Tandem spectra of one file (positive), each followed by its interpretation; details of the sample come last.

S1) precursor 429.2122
57.0344 13 (C3H5O+)
67.0551 16 (C5H7+)
69.0343 25 (C4H5O+)
79.0549 14 (C6H7+)
81.0342 77 (C5H5O+)
81.0706 17 (C6H9+)
83.0499 15 (C5H7O+)
83.0862 22 (C6H11+)
85.0291 21 (C4H5O2+)
91.0547 17 (C7H7+)
95.0497 21 (C6H7O+)
97.0290 50 (C5H5O2+)
109.0287 13 (C6H5O2+)
119.0859 15 (C9H11+)
127.0393 14 (C6H7O3+)
147.1165 12 (C11H15+)
151.0755 19 (C9H11O2+)
175.1119 16 (C12H15O+)
193.1224 60 (C12H17O2+)
211.1330 98 (C12H19O3+)
285.1697 24 (C15H25O5+ (loss of C6H8O4))
429.2124 100 (C21H33O9+ (precursor))
Call: Composition C21H33O9+; not identified further. Estimated probability 0.99. Collision energy 27.5.

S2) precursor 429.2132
55.0552 28 (C4H7+)
67.0551 38 (C5H7+)
69.0344 27 (C4H5O+)
79.0550 42 (C6H7+)
81.0342 68 (C5H5O+)
81.0707 82 (C6H9+)
83.0863 33 (C6H11+)
91.0547 31 (C7H7+)
93.0704 25 (C7H9+)
95.0499 28 (C6H7O+)
95.0862 28 (C7H11+)
97.0289 48 (C5H5O2+)
105.0704 34 (C8H9+)
109.0653 29 (C7H9O+)
119.0859 27 (C9H11+)
137.0596 30 (C8H9O2+)
147.1169 26 (C11H15+)
155.0108 23
193.1228 51 (C12H17O2+)
211.1330 76 (C12H19O3+)
275.2006 54 (C18H27O2+ (loss of C3H6O7))
429.2112 100 (C21H33O9+ (precursor))
Call: Composition C21H33O9+; not identified further. Estimated probability 0.99. Collision energy 27.5.

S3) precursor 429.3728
57.0708 17 (C4H9+)
67.0551 4 (C5H7+)
69.0706 4 (C5H9+)
71.0863 11 (C5H11+)
81.0706 7 (C6H9+)
85.1018 6 (C6H13+)
95.0862 8 (C7H11+)
107.0861 5 (C8H11+)
109.1015 5 (C8H13+)
119.0859 4 (C9H11+)
121.1015 4 (C9H13+)
135.0805 5 (C9H11O+)
137.0960 11 (C9H13O+)
149.0963 15 (C10H13O+)
163.1118 21 (C11H15O+)
165.0912 100 (C10H13O2+)
175.1117 5 (C12H15O+)
177.0911 10 (C11H13O2+)
191.1069 10 (C12H15O2+)
205.1223 10 (C13H17O2+)
219.1378 5 (C14H19O2+)
429.3729 61 (C29H49O2+ (precursor))
Call: Composition C29H49O2+; not identified further. Likely class: Prenol lipids. Estimated probability 0.99. Collision energy 27.5.

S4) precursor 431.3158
91.0548 10 (C7H7+)
119.0495 25 (C8H7O+)
147.0442 100 (C9H7O2+)
Call: Ion C27H43O4+, likely [M+H]+ of C27H42O4; structure open. Likely class: Cinnamic acids and derivatives. Estimated probability 0.74. Collision energy 27.5.

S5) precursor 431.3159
91.0549 11 (C7H7+)
119.0496 26 (C8H7O+)
147.0442 100 (C9H7O2+)
Call: Ion C27H43O4+, likely [M+H]+ of C27H42O4; structure open. Likely class: Cinnamic acids and derivatives. Estimated probability 0.74. Collision energy 27.5.

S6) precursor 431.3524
55.0551 4
67.0551 8 (C5H7+)
69.0708 4 (C5H9+)
79.0551 4
81.0706 8 (C6H9+)
83.0862 2
85.0658 2
91.0547 3
93.0705 4
95.0861 13 (C7H11+)
105.0704 3
107.0859 3
109.1016 4 (C8H13+)
119.0859 2
123.0808 10 (C8H11O+)
135.0806 3
151.0755 100 (C9H11O2+)
177.0911 5 (C11H13O2+)
191.1069 16 (C12H15O2+)
205.1225 5 (C13H17O2+)
259.2057 2
277.2165 3
Call: Composition C28H47O3+; not identified further. Estimated probability 1.00. Collision energy 27.5.

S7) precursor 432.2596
55.0551 8 (C4H7+)
69.0344 8 (C4H5O+)
69.0707 9 (C5H9+)
70.0660 14 (C4H8N+)
81.0707 10 (C6H9+)
85.0290 13 (C4H5O2+)
93.0706 8 (C7H9+)
95.0861 14 (C7H11+)
105.0704 9 (C8H9+)
107.0860 16 (C8H11+)
109.1018 15 (C8H13+)
116.0711 18 (C5H10NO2+)
119.0858 12 (C9H11+)
121.1016 17 (C9H13+)
133.1015 12 (C10H13+)
135.1169 11 (C10H15+)
153.0184 9 (C7H5O4+)
193.1592 10 (C13H21O+)
209.1545 9 (C13H21O2+)
252.1960 100 (C15H26NO2+ (loss of C6H12O6))
270.2062 9 (C15H28NO3+ (loss of C6H10O5))
432.2594 52 (C21H38NO8+ (precursor))
Call: Composition C21H38NO8+; not identified further. Estimated probability 0.98. Collision energy 27.5.

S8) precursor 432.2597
55.0551 8 (C4H7+)
67.0551 8 (C5H7+)
69.0343 8 (C4H5O+)
69.0708 9 (C5H9+)
70.0658 9 (C4H8N+)
81.0706 9 (C6H9+)
85.0291 13 (C4H5O2+)
93.0706 11 (C7H9+)
95.0861 18 (C7H11+)
105.0702 9 (C8H9+)
107.0860 17 (C8H11+)
109.1017 18 (C8H13+)
119.0859 11 (C9H11+)
121.1015 17 (C9H13+)
133.1013 13 (C10H13+)
135.1171 12 (C10H15+)
149.1327 8 (C11H17+)
175.1486 8 (C13H19+)
193.1587 7 (C13H21O+)
234.1852 7 (C15H24NO+ (loss of C6H14O7))
252.1960 100 (C15H26NO2+ (loss of C6H12O6))
432.2597 41 (C21H38NO8+ (precursor))
Call: Composition C21H38NO8+; not identified further. Estimated probability 0.98. Collision energy 27.5.

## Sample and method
Source given for the study: Macadamia ternifolia
MS platform: Q Exactive
Project: Reference metabolome of Macadamia ternifolia, several tissues, redundant spectra removed
